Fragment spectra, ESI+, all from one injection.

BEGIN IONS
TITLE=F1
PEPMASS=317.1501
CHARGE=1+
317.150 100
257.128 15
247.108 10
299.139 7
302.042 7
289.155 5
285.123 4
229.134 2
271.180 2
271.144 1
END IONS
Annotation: C17H21N2O4+; most likely C17H20N2O4 as [M+H]+. No structure assigned. (p = 0.91). tR 8.0 min.
Assigned peaks: 229.134 = C14H17N2O+ loss of C3H4O3 | 247.108 = C13H15N2O3+ loss of C4H6O | 257.128 = C15H17N2O2+ loss of C2H4O2 | 271.144 = C16H19N2O2+ loss of CH2O2 | 285.123 = C16H17N2O3+ loss of CH4O | 289.155 = C16H21N2O3+ loss of CO | 299.139 = C17H19N2O3+ loss of H2O | 317.150 = precursor

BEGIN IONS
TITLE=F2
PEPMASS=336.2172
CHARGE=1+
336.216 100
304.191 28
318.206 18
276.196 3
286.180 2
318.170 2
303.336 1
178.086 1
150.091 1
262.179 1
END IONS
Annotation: C19H30NO4+; most likely C19H29NO4 as [M+H]+. No structure assigned. (p = 0.93). tR 8.1 min.
Candidates for C19H29NO4 [M+H]+, with the chance of each: methyl 7-[5-(3-oxooct-1-enyl)-1,3-oxazol-4-yl]heptanoate, CCCCCC(=O)C=Cc1ocnc1CCCCCCC(=O)OC 0.05 | 4-[(11-methoxy-11-oxoundecyl)amino]benzoic acid, COC(=O)CCCCCCCCCCNc1ccc(C(=O)O)cc1 0.04 | COC(=O)c1ccc(CCCCCCCCCCCC(=O)O)cn1 (in silico) 0.04 | COC1CCC2CC3N(C)CCC45C(OC1C24)C(=O)CC(C)C35O 0.04 | other 0.83
Assigned peaks: 276.196 = C17H26NO2+ loss of C2H4O2 | 286.180 = C18H24NO2+ loss of CH6O2 | 304.191 = C18H26NO3+ loss of CH4O | 318.206 = C19H28NO3+ loss of H2O | 336.216 = precursor

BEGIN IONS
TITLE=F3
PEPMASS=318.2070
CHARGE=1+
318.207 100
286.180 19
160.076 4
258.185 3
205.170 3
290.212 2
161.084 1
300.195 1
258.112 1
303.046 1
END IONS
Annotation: Ion formula C19H28NO3+; adduct and structure open. (p = 1.00). tR 8.1 min.
Assigned peaks: 160.076 = C10H10NO+ | 258.185 = C17H24NO+ loss of C2H4O2 | 286.180 = C18H24NO2+ loss of CH4O | 290.212 = C18H28NO2+ loss of CO | 318.207 = precursor

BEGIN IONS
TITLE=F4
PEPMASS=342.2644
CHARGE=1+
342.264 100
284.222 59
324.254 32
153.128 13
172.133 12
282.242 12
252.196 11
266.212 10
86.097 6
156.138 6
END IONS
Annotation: Ion formula C19H36NO4+; adduct and structure open. (p = 0.99). tR 8.1 min.
Assigned peaks: 86.097 = C5H12N+ | 153.128 = C10H17O+ | 156.138 = C9H18NO+ | 172.133 = C9H18NO2+ | 252.196 = C15H26NO2+ loss of C4H10O2 | 266.212 = C16H28NO2+ loss of C3H8O2 | 284.222 = C16H30NO3+ loss of C3H6O | 324.254 = C19H34NO3+ loss of H2O | 342.264 = precursor

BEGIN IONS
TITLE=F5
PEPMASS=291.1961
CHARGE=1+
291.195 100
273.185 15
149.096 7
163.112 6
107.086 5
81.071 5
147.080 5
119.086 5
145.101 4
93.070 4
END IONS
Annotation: Ion formula C18H27O3+; adduct and structure open. (p = 0.98). tR 8.1 min.
Assigned peaks: 81.071 = C6H9+ | 93.070 = C7H9+ | 107.086 = C8H11+ | 119.086 = C9H11+ | 145.101 = C11H13+ | 147.080 = C10H11O+ | 149.096 = C10H13O+ | 163.112 = C11H15O+ | 273.185 = C18H25O2+ loss of H2O | 291.195 = precursor

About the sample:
Listed for the study as a whole: Synechococcus, environmental samples
Acquired on: Orbitrap QExactive HF
Preparation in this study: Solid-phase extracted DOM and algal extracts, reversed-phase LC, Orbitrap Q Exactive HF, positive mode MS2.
Run details: material: algal extract
Project: DOM Interlab-LCMS 2021 - lab15
Accession: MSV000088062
